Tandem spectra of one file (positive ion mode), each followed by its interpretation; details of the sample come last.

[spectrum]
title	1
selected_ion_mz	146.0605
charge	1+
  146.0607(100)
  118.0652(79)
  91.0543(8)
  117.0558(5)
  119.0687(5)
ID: The ion is C9H8NO+. Eluted at 1.2 min.
Peak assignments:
146.0607 C9H8NO+ precursor
118.0652 C8H8N+ (CO lost)
91.0543 C7H7+ (C2HNO lost)

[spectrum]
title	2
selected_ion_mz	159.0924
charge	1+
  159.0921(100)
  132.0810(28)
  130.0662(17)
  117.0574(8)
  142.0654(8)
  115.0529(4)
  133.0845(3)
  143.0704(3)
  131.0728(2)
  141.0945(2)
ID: C10H11N2+; most likely C10H10N2 as [M+H]+. No structure assigned. Likely class: Indoles and derivatives. Eluted at 1.2 min.
Ranked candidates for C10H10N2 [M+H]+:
1,2,3,4-tetrahydropyrrolo[2,3-b]indole, c1ccc2c3c([nH]c2c1)NCC3: 0.39
3-(aziridin-2-yl)-1H-indole, c1ccc2c(C3CN3)c[nH]c2c1: 0.10
2-(1H-indol-3-yl)ethanimine, N=CCc1c[nH]c2ccccc12: 0.06
other: 0.45
Peak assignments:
159.0921 C10H11N2+ precursor
142.0654 C10H8N+ (NH3 lost)
132.0810 C9H10N+ (HCN lost)
130.0662 C9H8N+ (CH3N lost)
117.0574 C8H7N+•

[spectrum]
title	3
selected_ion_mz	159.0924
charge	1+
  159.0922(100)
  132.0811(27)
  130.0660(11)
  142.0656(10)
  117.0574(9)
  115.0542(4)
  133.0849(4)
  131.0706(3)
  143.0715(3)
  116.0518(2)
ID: C10H11N2+; most likely C10H10N2 as [M+H]+. No structure assigned. Likely class: Indoles and derivatives. Eluted at 1.2 min.
Ranked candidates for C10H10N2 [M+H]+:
1,2,3,4-tetrahydropyrrolo[2,3-b]indole, c1ccc2c3c([nH]c2c1)NCC3: 0.39
3-(aziridin-2-yl)-1H-indole, c1ccc2c(C3CN3)c[nH]c2c1: 0.10
2-(1H-indol-3-yl)ethanimine, N=CCc1c[nH]c2ccccc12: 0.06
other: 0.45
Peak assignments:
159.0922 C10H11N2+ precursor
142.0656 C10H8N+ (NH3 lost)
132.0811 C9H10N+ (HCN lost)
130.0660 C9H8N+ (CH3N lost)
117.0574 C8H7N+•
115.0542 C9H7+ (CH4N2 lost)

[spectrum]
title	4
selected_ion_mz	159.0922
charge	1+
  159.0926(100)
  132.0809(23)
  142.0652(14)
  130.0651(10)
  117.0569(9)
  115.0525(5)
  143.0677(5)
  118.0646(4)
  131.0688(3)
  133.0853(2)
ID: C10H11N2+; most likely C10H10N2 as [M+H]+. No structure assigned. Eluted at 1.2 min.
Ranked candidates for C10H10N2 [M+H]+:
1,2,3,4-tetrahydropyrrolo[2,3-b]indole, c1ccc2c3c([nH]c2c1)NCC3: 0.29
4-(1H-pyridin-4-ylidene)-1H-pyridine, C1=CC(=C2C=CNC=C2)C=CN1: 0.07
3-(aziridin-2-yl)-1H-indole, c1ccc2c(C3CN3)c[nH]c2c1: 0.05
1,2,3,4-tetrahydropyrrolo[3,4-b]indole, c1ccc2c3c([nH]c2c1)CNC3: 0.05
2-(1H-indol-3-yl)ethanimine, N=CCc1c[nH]c2ccccc12: 0.04
other: 0.50
Peak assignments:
159.0926 C10H11N2+ precursor
142.0652 C10H8N+ (NH3 lost)
132.0809 C9H10N+ (HCN lost)
130.0651 C9H8N+ (CH3N lost)
118.0646 C8H8N+ (C2H3N lost)
117.0569 C8H7N+•

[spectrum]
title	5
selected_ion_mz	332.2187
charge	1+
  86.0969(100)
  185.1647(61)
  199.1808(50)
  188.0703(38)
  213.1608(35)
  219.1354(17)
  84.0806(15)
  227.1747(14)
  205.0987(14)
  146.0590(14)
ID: C15H30N3O5+; most likely C15H29N3O5 as [M+H]+. No structure assigned. Likely class: Polypeptides. Eluted at 1.3 min.
Ranked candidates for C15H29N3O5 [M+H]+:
Ile-Val-Thr, CCC(C)C(N)C(=O)NC(C(=O)NC(C(=O)O)C(C)O)C(C)C: 0.26
Leu-Val-Thr, CC(C)CC(N)C(=O)NC(C(=O)NC(C(=O)O)C(C)O)C(C)C: 0.21
other: 0.53
Peak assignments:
227.1747 C12H23N2O2+
219.1354 C9H19N2O4+
213.1608 C11H21N2O2+
199.1808 C11H23N2O+
185.1647 C10H21N2O+
86.0969 C5H12N+
84.0806 C5H10N+

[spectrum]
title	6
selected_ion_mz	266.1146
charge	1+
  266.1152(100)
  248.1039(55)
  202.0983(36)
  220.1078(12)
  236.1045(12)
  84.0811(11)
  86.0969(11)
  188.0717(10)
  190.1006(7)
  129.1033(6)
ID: C12H16N3O4+; most likely C12H15N3O4 as [M+H]+. No structure assigned. Eluted at 1.3 min.
Peak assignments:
266.1152 C12H16N3O4+ precursor
248.1039 C12H14N3O3+ (H2O lost)
236.1045 C11H14N3O3+ (CH2O lost)
220.1078 C11H14N3O2+ (CH2O2 lost)
202.0983 C11H12N3O+ (CH2O2 + H2O lost)
188.0717 C11H10NO2+ (CH6N2O2 lost)
129.1033 C6H13N2O+
86.0969 C5H12N+
84.0811 C5H10N+

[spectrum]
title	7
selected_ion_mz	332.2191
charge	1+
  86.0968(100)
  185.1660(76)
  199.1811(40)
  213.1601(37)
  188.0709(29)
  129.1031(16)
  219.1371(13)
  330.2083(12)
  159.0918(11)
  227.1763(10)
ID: C15H30N3O5+; most likely C15H29N3O5 as [M+H]+. No structure assigned. Eluted at 1.3 min.
Peak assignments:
227.1763 C12H23N2O2+
213.1601 C11H21N2O2+
199.1811 C11H23N2O+
185.1660 C10H21N2O+
159.0918 C10H11N2+
129.1031 C6H13N2O+
86.0968 C5H12N+

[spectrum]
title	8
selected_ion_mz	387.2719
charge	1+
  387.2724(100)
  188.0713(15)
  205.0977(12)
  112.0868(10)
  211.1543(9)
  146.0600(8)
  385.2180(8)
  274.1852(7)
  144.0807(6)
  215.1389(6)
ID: C17H35N6O4+; most likely C17H34N6O4 as [M+H]+. No structure assigned. Likely class: Polypeptides. Eluted at 1.4 min.
Peak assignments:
387.2724 C17H35N6O4+ precursor
215.1389 C10H19N2O3+
205.0977 C11H13N2O2+
188.0713 C11H10NO2+
146.0600 C9H8NO+
144.0807 C10H10N+
112.0868 C5H10N3+

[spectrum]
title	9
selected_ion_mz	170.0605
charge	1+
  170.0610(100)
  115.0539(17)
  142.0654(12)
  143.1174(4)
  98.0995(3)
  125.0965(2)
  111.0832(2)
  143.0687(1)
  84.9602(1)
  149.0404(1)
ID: C11H8NO+; most likely C11H7NO as [M+H]+. No structure assigned. Eluted at 1.4 min.
Peak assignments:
170.0610 C11H8NO+ precursor
142.0654 C10H8N+ (CO lost)
115.0539 C9H7+ (C2HNO lost)

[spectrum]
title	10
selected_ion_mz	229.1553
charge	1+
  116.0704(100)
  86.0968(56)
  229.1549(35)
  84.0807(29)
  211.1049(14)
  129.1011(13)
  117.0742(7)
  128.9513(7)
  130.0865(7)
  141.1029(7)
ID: C11H21N2O3+; most likely C11H20N2O3 as [M+H]+. No structure assigned. Likely class: Carboxylic acids and derivatives. Eluted at 1.4 min.
Peak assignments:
229.1549 C11H21N2O3+ precursor
141.1029 C7H13N2O+ (C4H8O2 lost)
130.0865 C6H12NO2+ (C5H9NO lost)
116.0704 C5H10NO2+
86.0968 C5H12N+
84.0807 C5H10N+

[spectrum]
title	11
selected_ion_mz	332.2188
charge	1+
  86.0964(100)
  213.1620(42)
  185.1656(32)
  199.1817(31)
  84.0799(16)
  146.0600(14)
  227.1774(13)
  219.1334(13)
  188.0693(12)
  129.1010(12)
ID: C15H30N3O5+; most likely C15H29N3O5 as [M+H]+. No structure assigned. Likely class: Polypeptides. Eluted at 1.4 min.
Ranked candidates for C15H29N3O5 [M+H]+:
Ile-Val-Thr, CCC(C)C(N)C(=O)NC(C(=O)NC(C(=O)O)C(C)O)C(C)C: 0.26
Leu-Val-Thr, CC(C)CC(N)C(=O)NC(C(=O)NC(C(=O)O)C(C)O)C(C)C: 0.21
other: 0.53
Peak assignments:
219.1334 C9H19N2O4+
199.1817 C11H23N2O+
185.1656 C10H21N2O+
146.0600 C9H8NO+
86.0964 C5H12N+

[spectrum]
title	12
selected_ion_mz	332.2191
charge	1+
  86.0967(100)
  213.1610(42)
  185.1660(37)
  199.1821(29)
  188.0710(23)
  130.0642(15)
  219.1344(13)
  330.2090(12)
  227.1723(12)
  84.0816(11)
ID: C15H30N3O5+; most likely C15H29N3O5 as [M+H]+. No structure assigned. Eluted at 1.4 min.
Peak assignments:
219.1344 C9H19N2O4+
213.1610 C11H21N2O2+
199.1821 C11H23N2O+
185.1660 C10H21N2O+
86.0967 C5H12N+
84.0816 C5H10N+

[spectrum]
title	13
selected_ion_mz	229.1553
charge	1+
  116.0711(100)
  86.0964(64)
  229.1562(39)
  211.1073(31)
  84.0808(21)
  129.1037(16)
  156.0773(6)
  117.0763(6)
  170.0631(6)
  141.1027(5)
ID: C11H21N2O3+; most likely C11H20N2O3 as [M+H]+. No structure assigned. Likely class: Carboxylic acids and derivatives. Eluted at 1.4 min.
Peak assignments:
229.1562 C11H21N2O3+ precursor
141.1027 C7H13N2O+ (C4H8O2 lost)
116.0711 C5H10NO2+
86.0964 C5H12N+
84.0808 C5H10N+

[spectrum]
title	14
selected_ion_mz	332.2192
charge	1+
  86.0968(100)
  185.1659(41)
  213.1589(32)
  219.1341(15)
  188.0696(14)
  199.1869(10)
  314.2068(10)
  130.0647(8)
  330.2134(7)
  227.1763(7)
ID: C15H30N3O5+; most likely C15H29N3O5 as [M+H]+. No structure assigned. Eluted at 1.4 min.
Peak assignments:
314.2068 C15H28N3O4+ (H2O lost)
227.1763 C12H23N2O2+
219.1341 C9H19N2O4+
213.1589 C11H21N2O2+
185.1659 C10H21N2O+
130.0647 C9H8N+
86.0968 C5H12N+

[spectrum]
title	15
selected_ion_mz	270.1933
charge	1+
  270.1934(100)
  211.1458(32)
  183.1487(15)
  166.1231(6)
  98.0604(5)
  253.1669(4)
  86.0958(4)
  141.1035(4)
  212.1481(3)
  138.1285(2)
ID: C12H24N5O2+; most likely C12H23N5O2 as [M+H]+. No structure assigned. Likely class: Carboxylic acids and derivatives. Eluted at 1.4 min.
Ranked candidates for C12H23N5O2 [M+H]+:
cyclo(L-Leu-Arg), CC(C)CC1NC(=O)C(CCCNC(=N)N)NC1=O: 0.44
CCC(C)C1NC(=O)C(CCCNC(=N)N)NC1=O (in silico): 0.07
other: 0.49
Peak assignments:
270.1934 C12H24N5O2+ precursor
253.1669 C12H21N4O2+ (NH3 lost)
211.1458 C11H19N2O2+ (CH5N3 lost)
183.1487 C10H19N2O+ (C2H5N3O lost)
166.1231 C10H16NO+
141.1035 C7H13N2O+
138.1285 C9H16N+
98.0604 C5H8NO+
86.0958 C5H12N+

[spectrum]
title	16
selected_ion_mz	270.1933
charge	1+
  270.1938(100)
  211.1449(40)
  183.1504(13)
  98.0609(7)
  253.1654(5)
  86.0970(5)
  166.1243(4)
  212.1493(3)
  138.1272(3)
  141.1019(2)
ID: C12H24N5O2+; most likely C12H23N5O2 as [M+H]+. No structure assigned. Likely class: Carboxylic acids and derivatives. Eluted at 1.5 min.
Ranked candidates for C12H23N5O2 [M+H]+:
cyclo(L-Leu-Arg), CC(C)CC1NC(=O)C(CCCNC(=N)N)NC1=O: 0.44
CCC(C)C1NC(=O)C(CCCNC(=N)N)NC1=O (in silico): 0.07
other: 0.49
Peak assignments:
270.1938 C12H24N5O2+ precursor
253.1654 C12H21N4O2+ (NH3 lost)
211.1449 C11H19N2O2+ (CH5N3 lost)
183.1504 C10H19N2O+ (C2H5N3O lost)
141.1019 C7H13N2O+
138.1272 C9H16N+
98.0609 C5H8NO+
86.0970 C5H12N+

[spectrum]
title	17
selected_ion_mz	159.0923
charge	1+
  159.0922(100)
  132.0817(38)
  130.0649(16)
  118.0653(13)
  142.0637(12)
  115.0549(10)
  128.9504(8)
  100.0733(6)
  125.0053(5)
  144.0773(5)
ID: The ion is C10H11N2+. Eluted at 1.5 min.
Peak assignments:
159.0922 C10H11N2+ precursor
132.0817 C9H10N+ (HCN lost)
130.0649 C9H8N+ (CH3N lost)
118.0653 C8H8N+ (C2H3N lost)
115.0549 C9H7+ (CH4N2 lost)

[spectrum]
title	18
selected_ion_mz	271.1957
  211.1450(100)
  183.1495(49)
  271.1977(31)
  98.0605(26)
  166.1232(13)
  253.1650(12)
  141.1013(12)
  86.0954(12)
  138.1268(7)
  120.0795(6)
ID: Unassigned. Eluted at 1.7 min.

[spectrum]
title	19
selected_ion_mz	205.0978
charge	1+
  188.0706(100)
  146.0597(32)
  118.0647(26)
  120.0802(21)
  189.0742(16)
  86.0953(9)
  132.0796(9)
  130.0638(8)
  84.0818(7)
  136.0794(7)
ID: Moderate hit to Tryptophan, NC(Cc1c[nH]c2ccccc12)C(=O)O; C11H12N2O2 as [M+H]+. The formula is firmer than the structure. Could also be O=C(O)CNCc1c[nH]c2ccccc12. Compound class: Organoheterocyclic compounds > Indoles and derivatives. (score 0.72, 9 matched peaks). Eluted at 1.7 min.
Peak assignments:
188.0706 C11H10NO2+ (NH3 lost)
146.0597 C9H8NO+ (C2H5NO lost)
118.0647 C8H8N+ (C3H5NO2 lost)

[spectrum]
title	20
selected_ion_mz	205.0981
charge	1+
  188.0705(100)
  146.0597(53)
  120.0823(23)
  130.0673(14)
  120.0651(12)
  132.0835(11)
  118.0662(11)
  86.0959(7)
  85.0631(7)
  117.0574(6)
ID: C11H13N2O2+; most likely C11H12N2O2 as [M+H]+. No structure assigned. Eluted at 1.7 min.
Ranked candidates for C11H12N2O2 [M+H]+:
2-(1H-indol-3-ylmethylamino)acetic acid, O=C(O)CNCc1c[nH]c2ccccc12: 0.43
Tryptophan, NC(Cc1c[nH]c2ccccc12)C(=O)O: 0.12
other: 0.45
Peak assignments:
188.0705 C11H10NO2+ (NH3 lost)
146.0597 C9H8NO+ (C2H5NO lost)
118.0662 C8H8N+ (C3H5NO2 lost)

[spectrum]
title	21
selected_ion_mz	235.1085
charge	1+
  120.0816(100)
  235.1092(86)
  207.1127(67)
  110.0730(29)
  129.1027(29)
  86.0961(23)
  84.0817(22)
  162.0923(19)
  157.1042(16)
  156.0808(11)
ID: C12H15N2O3+; most likely C12H14N2O3 as [M+H]+. No structure assigned. Likely class: Carboxylic acids and derivatives. Eluted at 1.8 min.
Peak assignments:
235.1092 C12H15N2O3+ precursor
207.1127 C11H15N2O2+ (CO lost)
162.0923 C10H12NO+ (C2H3NO2 lost)
156.0808 C11H10N+ (CH5NO3 lost)
120.0816 C8H10N+
84.0817 C5H10N+

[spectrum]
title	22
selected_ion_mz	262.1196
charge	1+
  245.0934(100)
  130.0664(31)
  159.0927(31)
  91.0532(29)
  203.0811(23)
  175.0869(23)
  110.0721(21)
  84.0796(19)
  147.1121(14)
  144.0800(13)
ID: C13H16N3O3+; most likely C13H15N3O3 as [M+H]+. No structure assigned. Eluted at 1.8 min.
Ranked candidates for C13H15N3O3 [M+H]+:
Trp-gly, NC(Cc1c[nH]c2ccccc12)C(=O)NCC(=O)O: 0.33
other: 0.67
Peak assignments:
245.0934 C13H13N2O3+ (NH3 lost)
203.0811 C11H11N2O2+ (C2H5NO lost)
175.0869 C10H11N2O+ (C3H5NO2 lost)
159.0927 C10H11N2+
130.0664 C9H8N+
110.0721 C5H8N3+

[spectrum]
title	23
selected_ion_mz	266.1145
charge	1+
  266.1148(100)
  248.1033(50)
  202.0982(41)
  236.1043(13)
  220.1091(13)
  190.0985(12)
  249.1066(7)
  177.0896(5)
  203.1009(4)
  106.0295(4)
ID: C12H16N3O4+; most likely C12H15N3O4 as [M+H]+. No structure assigned. Eluted at 1.8 min.
Peak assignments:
266.1148 C12H16N3O4+ precursor
248.1033 C12H14N3O3+ (H2O lost)
236.1043 C11H14N3O3+ (CH2O lost)
220.1091 C11H14N3O2+ (CH2O2 lost)
202.0982 C11H12N3O+ (CH2O2 + H2O lost)
190.0985 C10H12N3O+ (C2H4O3 lost)
106.0295 C6H4NO+

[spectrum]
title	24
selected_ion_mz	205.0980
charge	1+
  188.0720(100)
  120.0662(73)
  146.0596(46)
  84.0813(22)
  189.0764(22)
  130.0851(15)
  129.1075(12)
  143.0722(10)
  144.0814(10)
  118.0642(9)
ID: C11H13N2O2+; most likely C11H12N2O2 as [M+H]+. No structure assigned. Eluted at 1.8 min.
Ranked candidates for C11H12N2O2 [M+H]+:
2-(1H-indol-3-ylmethylamino)acetic acid, O=C(O)CNCc1c[nH]c2ccccc12: 0.43
Tryptophan, NC(Cc1c[nH]c2ccccc12)C(=O)O: 0.11
other: 0.46
Peak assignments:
188.0720 C11H10NO2+ (NH3 lost)
146.0596 C9H8NO+ (C2H5NO lost)
144.0814 C10H10N+ (CH3NO2 lost)
84.0813 C5H10N+

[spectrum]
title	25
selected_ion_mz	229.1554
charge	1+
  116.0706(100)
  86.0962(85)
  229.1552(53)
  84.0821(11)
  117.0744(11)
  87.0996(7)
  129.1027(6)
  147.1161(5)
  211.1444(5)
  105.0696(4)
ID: C11H21N2O3+; most likely C11H20N2O3 as [M+H]+. No structure assigned. Likely class: Carboxylic acids and derivatives. Eluted at 1.9 min.
Ranked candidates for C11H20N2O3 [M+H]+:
H-Ile-Pro-OH, CCC(C)C(N)C(=O)N1CCCC1C(=O)O: 0.18
Leucylproline, CC(C)CC(N)C(=O)N1CCCC1C(=O)O: 0.14
other: 0.68
Peak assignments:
229.1552 C11H21N2O3+ precursor
211.1444 C11H19N2O2+ (H2O lost)
129.1027 C6H13N2O+
116.0706 C5H10NO2+
105.0696 C8H9+
86.0962 C5H12N+

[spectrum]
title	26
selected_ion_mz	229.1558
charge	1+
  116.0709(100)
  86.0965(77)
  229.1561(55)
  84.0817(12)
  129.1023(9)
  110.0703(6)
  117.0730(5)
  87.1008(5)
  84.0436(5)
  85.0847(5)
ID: C11H21N2O3+; most likely C11H20N2O3 as [M+H]+. No structure assigned. Likely class: Carboxylic acids and derivatives. Eluted at 1.9 min.
Ranked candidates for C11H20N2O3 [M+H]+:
H-Ile-Pro-OH, CCC(C)C(N)C(=O)N1CCCC1C(=O)O: 0.17
Leucylproline, CC(C)CC(N)C(=O)N1CCCC1C(=O)O: 0.14
other: 0.69
Peak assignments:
229.1561 C11H21N2O3+ precursor
129.1023 C6H13N2O+
116.0709 C5H10NO2+
86.0965 C5H12N+
84.0817 C5H10N+
84.0436 C4H6NO+

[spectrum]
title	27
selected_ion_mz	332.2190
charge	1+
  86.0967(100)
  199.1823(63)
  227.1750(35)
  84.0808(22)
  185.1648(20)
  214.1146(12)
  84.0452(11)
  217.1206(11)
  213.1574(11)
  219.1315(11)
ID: C15H30N3O5+; most likely C15H29N3O5 as [M+H]+. No structure assigned. Eluted at 1.9 min.
Peak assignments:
227.1750 C12H23N2O2+
217.1206 C12H15N3O+•
185.1648 C10H21N2O+
86.0967 C5H12N+
84.0808 C5H10N+
84.0452 C4H6NO+

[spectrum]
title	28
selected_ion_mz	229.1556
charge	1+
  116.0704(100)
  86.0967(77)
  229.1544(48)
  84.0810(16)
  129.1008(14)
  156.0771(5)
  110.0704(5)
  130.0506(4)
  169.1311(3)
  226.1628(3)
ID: C11H21N2O3+; most likely C11H20N2O3 as [M+H]+. No structure assigned. Likely class: Carboxylic acids and derivatives. Eluted at 2.0 min.
Ranked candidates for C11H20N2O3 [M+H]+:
H-Ile-Pro-OH, CCC(C)C(N)C(=O)N1CCCC1C(=O)O: 0.18
Leucylproline, CC(C)CC(N)C(=O)N1CCCC1C(=O)O: 0.14
other: 0.68
Peak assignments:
229.1544 C11H21N2O3+ precursor
116.0704 C5H10NO2+
86.0967 C5H12N+
84.0810 C5H10N+

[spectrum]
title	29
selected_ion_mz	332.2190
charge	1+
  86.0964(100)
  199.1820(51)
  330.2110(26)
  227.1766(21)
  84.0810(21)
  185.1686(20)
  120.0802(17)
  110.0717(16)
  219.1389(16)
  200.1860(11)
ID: C15H30N3O5+; most likely C15H29N3O5 as [M+H]+. No structure assigned. Eluted at 2.0 min.
Peak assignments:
227.1766 C12H23N2O2+
219.1389 C14H19O2+
199.1820 C11H23N2O+
120.0802 C8H10N+
110.0717 C5H8N3+
86.0964 C5H12N+
84.0810 C5H10N+

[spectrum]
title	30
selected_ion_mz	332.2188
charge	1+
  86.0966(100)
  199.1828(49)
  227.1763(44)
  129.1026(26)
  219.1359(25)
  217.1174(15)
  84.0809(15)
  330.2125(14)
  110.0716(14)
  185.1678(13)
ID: C15H30N3O5+; most likely C15H29N3O5 as [M+H]+. No structure assigned. Eluted at 2.0 min.
Peak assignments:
227.1763 C12H23N2O2+
219.1359 C12H17N3O+•
217.1174 C9H17N2O4+
129.1026 C6H13N2O+
110.0716 C5H8N3+
86.0966 C5H12N+
84.0809 C5H10N+

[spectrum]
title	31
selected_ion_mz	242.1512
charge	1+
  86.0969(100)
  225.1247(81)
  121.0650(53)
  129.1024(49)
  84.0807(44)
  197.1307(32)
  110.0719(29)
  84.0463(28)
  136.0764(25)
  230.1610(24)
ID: The ion is C11H20N3O3+. Likely class: Carboxylic acids and derivatives. Eluted at 2.0 min.
Ranked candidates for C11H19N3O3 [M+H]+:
CC(C)CC1NC(=O)C(CCC(N)=O)NC1=O: 0.33
other: 0.67
Peak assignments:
225.1247 C11H17N2O3+ (NH3 lost)
136.0764 C8H10NO+
129.1024 C6H13N2O+
121.0650 C8H9O+
110.0719 C5H8N3+
86.0969 C5H12N+
84.0807 C5H10N+

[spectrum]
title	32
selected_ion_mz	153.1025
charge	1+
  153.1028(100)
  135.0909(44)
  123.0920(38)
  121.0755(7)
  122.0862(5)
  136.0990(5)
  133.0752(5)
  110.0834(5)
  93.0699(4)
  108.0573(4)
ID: The ion is C8H13N2O+. Eluted at 2.0 min.
Peak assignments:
153.1028 C8H13N2O+ precursor
136.0990 C8H12N2+•
135.0909 C8H11N2+ (H2O lost)
123.0920 C7H11N2+ (CH2O lost)
121.0755 C7H9N2+ (CH4O lost)
93.0699 C7H9+ (CH4N2O lost)

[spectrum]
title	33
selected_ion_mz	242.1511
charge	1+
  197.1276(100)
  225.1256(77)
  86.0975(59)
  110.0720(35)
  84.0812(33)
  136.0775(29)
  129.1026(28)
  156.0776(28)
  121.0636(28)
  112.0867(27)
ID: The ion is C11H20N3O3+. Likely class: Carboxylic acids and derivatives. Eluted at 2.0 min.
Ranked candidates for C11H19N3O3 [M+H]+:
CC(C)CC1NC(=O)C(CCC(N)=O)NC1=O: 0.33
other: 0.67
Peak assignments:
197.1276 C10H17N2O2+ (CH3NO lost)
156.0776 C6H10N3O2+ (C5H10O lost)
129.1026 C6H13N2O+
121.0636 C6H7N3+•
112.0867 C5H10N3+
110.0720 C5H8N3+
86.0975 C5H12N+
84.0812 C5H10N+

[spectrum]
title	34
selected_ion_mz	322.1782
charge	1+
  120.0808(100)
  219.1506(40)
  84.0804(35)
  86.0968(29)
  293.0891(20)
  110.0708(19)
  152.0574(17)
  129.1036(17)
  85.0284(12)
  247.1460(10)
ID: C16H24N3O4+; most likely C16H23N3O4 as [M+H]+. No structure assigned. Eluted at 2.1 min.
Ranked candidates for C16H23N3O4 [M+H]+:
Phe-Val-Gly, CC(C)C(NC(=O)C(N)Cc1ccccc1)C(=O)NCC(=O)O: 0.17
Val-Phe-Gly, CC(C)C(N)C(=O)NC(Cc1ccccc1)C(=O)NCC(=O)O: 0.08
Phe-Gly-Val, CC(C)C(NC(=O)CNC(=O)C(N)Cc1ccccc1)C(=O)O: 0.04
other: 0.71
Peak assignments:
247.1460 C14H19N2O2+ (C2H5NO2 lost)
219.1506 C13H19N2O+
152.0574 C7H8N2O2+•
120.0808 C8H10N+
110.0708 C5H8N3+
86.0968 C5H12N+
85.0284 C4H5O2+
84.0804 C5H10N+

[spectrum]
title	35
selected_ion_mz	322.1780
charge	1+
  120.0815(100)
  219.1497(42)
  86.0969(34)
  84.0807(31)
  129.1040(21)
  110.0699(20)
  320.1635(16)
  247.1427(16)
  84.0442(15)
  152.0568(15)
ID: C16H24N3O4+; most likely C16H23N3O4 as [M+H]+. No structure assigned. Eluted at 2.1 min.
Ranked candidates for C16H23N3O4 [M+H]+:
Phe-Val-Gly, CC(C)C(NC(=O)C(N)Cc1ccccc1)C(=O)NCC(=O)O: 0.17
Val-Phe-Gly, CC(C)C(N)C(=O)NC(Cc1ccccc1)C(=O)NCC(=O)O: 0.08
Phe-Gly-Val, CC(C)C(NC(=O)CNC(=O)C(N)Cc1ccccc1)C(=O)O: 0.04
other: 0.71
Peak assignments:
219.1497 C13H19N2O+
120.0815 C8H10N+
86.0969 C5H12N+
84.0807 C5H10N+
84.0442 C4H6NO+

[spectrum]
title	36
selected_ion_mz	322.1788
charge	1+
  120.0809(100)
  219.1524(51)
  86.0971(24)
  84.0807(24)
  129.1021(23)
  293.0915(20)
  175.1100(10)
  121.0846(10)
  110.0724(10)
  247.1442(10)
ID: C16H24N3O4+; most likely C16H23N3O4 as [M+H]+. No structure assigned. Eluted at 2.1 min.
Ranked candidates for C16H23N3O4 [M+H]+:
Phe-Val-Gly, CC(C)C(NC(=O)C(N)Cc1ccccc1)C(=O)NCC(=O)O: 0.17
Val-Phe-Gly, CC(C)C(N)C(=O)NC(Cc1ccccc1)C(=O)NCC(=O)O: 0.08
Phe-Gly-Val, CC(C)C(NC(=O)CNC(=O)C(N)Cc1ccccc1)C(=O)O: 0.04
other: 0.71
Peak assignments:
247.1442 C14H19N2O2+ (C2H5NO2 lost)
175.1100 C10H13N3+•
129.1021 C6H13N2O+
120.0809 C8H10N+
86.0971 C5H12N+
84.0807 C5H10N+

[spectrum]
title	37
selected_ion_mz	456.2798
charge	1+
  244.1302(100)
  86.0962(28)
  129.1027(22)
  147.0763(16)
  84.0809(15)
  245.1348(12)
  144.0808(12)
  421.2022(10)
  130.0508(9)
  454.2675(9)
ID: C21H38N5O6+; most likely C21H37N5O6 as [M+H]+. No structure assigned. Eluted at 2.1 min.
Peak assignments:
244.1302 C10H18N3O4+
147.0763 C5H11N2O3+
144.0808 C10H10N+
130.0508 C5H8NO3+
129.1027 C6H13N2O+
86.0962 C5H12N+
84.0809 C5H10N+

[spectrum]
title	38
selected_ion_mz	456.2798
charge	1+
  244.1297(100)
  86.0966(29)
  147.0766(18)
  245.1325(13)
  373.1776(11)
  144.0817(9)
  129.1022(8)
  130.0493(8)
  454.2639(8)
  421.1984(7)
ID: C21H38N5O6+; most likely C21H37N5O6 as [M+H]+. No structure assigned. Eluted at 2.1 min.
Peak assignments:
244.1297 C10H18N3O4+
147.0766 C5H11N2O3+
144.0817 C10H10N+
130.0493 C5H8NO3+
129.1022 C6H13N2O+
86.0966 C5H12N+

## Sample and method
Species: Gordonibacter pamelaeae
MS platform: maXis
Preparation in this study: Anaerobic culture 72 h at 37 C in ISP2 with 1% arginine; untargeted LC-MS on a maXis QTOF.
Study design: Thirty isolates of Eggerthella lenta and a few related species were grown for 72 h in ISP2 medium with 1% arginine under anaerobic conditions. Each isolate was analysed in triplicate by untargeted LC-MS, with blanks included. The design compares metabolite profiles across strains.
Setting: anaerobic, 37 C
Medium: ISP2 with 1% arginine
Strain: 3C
Time: 72 h
Method: maXis
Dataset: UCSF E lenta cultures of 30 isolates
